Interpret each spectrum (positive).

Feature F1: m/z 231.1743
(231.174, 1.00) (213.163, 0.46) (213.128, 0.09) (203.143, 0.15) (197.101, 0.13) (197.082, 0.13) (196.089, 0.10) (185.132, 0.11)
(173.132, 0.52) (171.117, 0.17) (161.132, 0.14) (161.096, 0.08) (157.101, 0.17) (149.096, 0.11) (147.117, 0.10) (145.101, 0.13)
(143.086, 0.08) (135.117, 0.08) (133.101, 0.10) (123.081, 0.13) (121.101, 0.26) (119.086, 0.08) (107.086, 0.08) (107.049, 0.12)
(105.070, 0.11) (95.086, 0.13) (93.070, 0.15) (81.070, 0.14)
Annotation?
The ion is C16H23O+. Retention time: 4.6 min.
Peak formulas, by exact mass: 231.174 C16H23O+ (precursor) | 213.163 C16H21+ (loss of H2O) | 203.143 C14H19O+ (loss of C2H4) | 185.132 C14H17+ (loss of C2H6O) | 173.132 C13H17+ (loss of C3H6O) | 171.117 C13H15+ (loss of C3H8O) | 161.132 C12H17+ (loss of C4H6O) | 161.096 C11H13O+ (loss of C5H10) | 157.101 C12H13+ (loss of C4H10O) | 149.096 C10H13O+ (loss of C6H10) | 147.117 C11H15+ (loss of C5H8O) | 145.101 C11H13+ (loss of C5H10O) | 143.086 C11H11+ (loss of C5H12O) | 135.117 C10H15+ (loss of C6H8O) | 133.101 C10H13+ (loss of C6H10O) | 123.081 C8H11O+ (loss of C8H12) | 121.101 C9H13+ (loss of C7H10O) | 119.086 C9H11+ (loss of C7H12O) | 107.086 C8H11+ (loss of C8H12O) | 107.049 C7H7O+ (loss of C9H16) | 105.070 C8H9+ (loss of C8H14O) | 95.086 C7H11+ (loss of C9H12O) | 93.070 C7H9+ (loss of C9H14O) | 81.070 C6H9+ (loss of C10H14O)

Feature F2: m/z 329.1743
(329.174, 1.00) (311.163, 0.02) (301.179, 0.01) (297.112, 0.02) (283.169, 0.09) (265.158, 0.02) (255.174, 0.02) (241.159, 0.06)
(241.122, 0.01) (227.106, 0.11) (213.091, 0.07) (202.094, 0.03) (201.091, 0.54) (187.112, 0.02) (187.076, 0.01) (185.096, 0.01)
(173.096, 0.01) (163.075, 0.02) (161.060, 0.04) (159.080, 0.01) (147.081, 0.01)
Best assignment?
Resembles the [M+H]+ spectrum of 1,4a-dimethyl-9-oxo-7-propan-2-yl-3,4,10,10a-tetrahydro-2H-phenanthrene-1-carboxylic acid (CC(C)c1ccc2c(c1)C(=O)CC1C(C)(C(=O)O)CCCC21C, m/z 315.1955); the precursor differs by +O -H2. (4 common, 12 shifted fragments) Formula C20H24O4, [M+H]+. Most simply CH2 oxidized to a carbonyl, position undetermined. The link is tentative. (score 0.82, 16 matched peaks). Retention time: 4.5 min.
Peak formulas, by exact mass: 329.174 C20H25O4+ (precursor) | 283.169 C19H23O2+ (loss of CH2O2) | 265.158 C19H21O+ (loss of CH2O2 + H2O) | 255.174 C18H23O+ (loss of C2H2O3) | 241.159 C17H21O+ (loss of C3H4O3) | 241.122 C16H17O2+ (loss of C4H8O2) | 227.106 C15H15O2+ (loss of C5H10O2) | 213.091 C14H13O2+ (loss of C6H12O2) | 201.091 C13H13O2+ (loss of C7H12O2) | 187.112 C13H15O+ (loss of C7H10O3) | 187.076 C12H11O2+ (loss of C8H14O2) | 173.096 C12H13O+ (loss of C8H12O3) | 161.060 C10H9O2+ (loss of C10H16O2) | 147.081 C10H11O+ (loss of C10H14O3)

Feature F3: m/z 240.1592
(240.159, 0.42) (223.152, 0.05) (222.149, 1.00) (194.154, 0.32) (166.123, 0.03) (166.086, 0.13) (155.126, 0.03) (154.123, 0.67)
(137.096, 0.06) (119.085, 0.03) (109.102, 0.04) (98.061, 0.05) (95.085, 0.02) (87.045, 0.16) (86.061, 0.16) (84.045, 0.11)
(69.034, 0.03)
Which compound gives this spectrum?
The ion is C13H22NO3+. Retention time: 4.5 min.
Peak formulas, by exact mass: 240.159 C13H22NO3+ (precursor) | 222.149 C13H20NO2+ (loss of H2O) | 194.154 C12H20NO+ (loss of CH2O2) | 166.086 C9H12NO2+ (loss of C4H10O) | 154.123 C9H16NO+ (loss of C4H6O2) | 137.096 C9H13O+ (loss of C4H9NO2) | 109.102 C8H13+ (loss of C5H9NO3) | 98.061 C5H8NO+ (loss of C8H14O2) | 87.045 C4H7O2+ (loss of C9H15NO) | 86.061 C4H8NO+ (loss of C9H14O2) | 84.045 C4H6NO+ (loss of C9H16O2)

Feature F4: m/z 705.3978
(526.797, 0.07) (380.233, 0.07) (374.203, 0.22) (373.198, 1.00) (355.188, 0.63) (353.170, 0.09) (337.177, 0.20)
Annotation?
Ion C44H51F2N4O2+; neutral C44H50F2N4O2, RDBE 21; structure open. Retention time: 4.6 min.
Peak formulas, by exact mass: 373.198 C23H27F2O2+ | 355.188 C23H25F2O+ | 353.170 C26H22F+ | 337.177 C23H23F2+

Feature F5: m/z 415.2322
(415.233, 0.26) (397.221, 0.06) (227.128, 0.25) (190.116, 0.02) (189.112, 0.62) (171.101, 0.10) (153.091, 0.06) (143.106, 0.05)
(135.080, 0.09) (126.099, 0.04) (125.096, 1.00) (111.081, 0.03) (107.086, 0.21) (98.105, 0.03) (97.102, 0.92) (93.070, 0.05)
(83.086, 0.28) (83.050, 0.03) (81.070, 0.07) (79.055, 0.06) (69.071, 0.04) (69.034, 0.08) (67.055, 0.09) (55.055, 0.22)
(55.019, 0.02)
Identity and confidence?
The ion is C21H35O8+. Retention time: 4.5 min.
Peak formulas, by exact mass: 415.233 C21H35O8+ (precursor) | 227.128 C12H19O4+ (loss of C9H16O4) | 189.112 C9H17O4+ | 171.101 C9H15O3+ | 153.091 C9H13O2+ | 143.106 C8H15O2+ | 135.080 C9H11O+ | 125.096 C8H13O+ | 107.086 C8H11+ | 97.102 C7H13+ | 93.070 C7H9+ | 83.086 C6H11+ | 81.070 C6H9+ | 79.055 C6H7+ | 69.071 C5H9+ | 69.034 C4H5O+ | 67.055 C5H7+ | 55.055 C4H7+

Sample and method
MS platform: Q Exactive
Method: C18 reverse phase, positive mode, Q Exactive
Run type: blank
Data set: ONR Primary - Stool and Plasma
MassIVE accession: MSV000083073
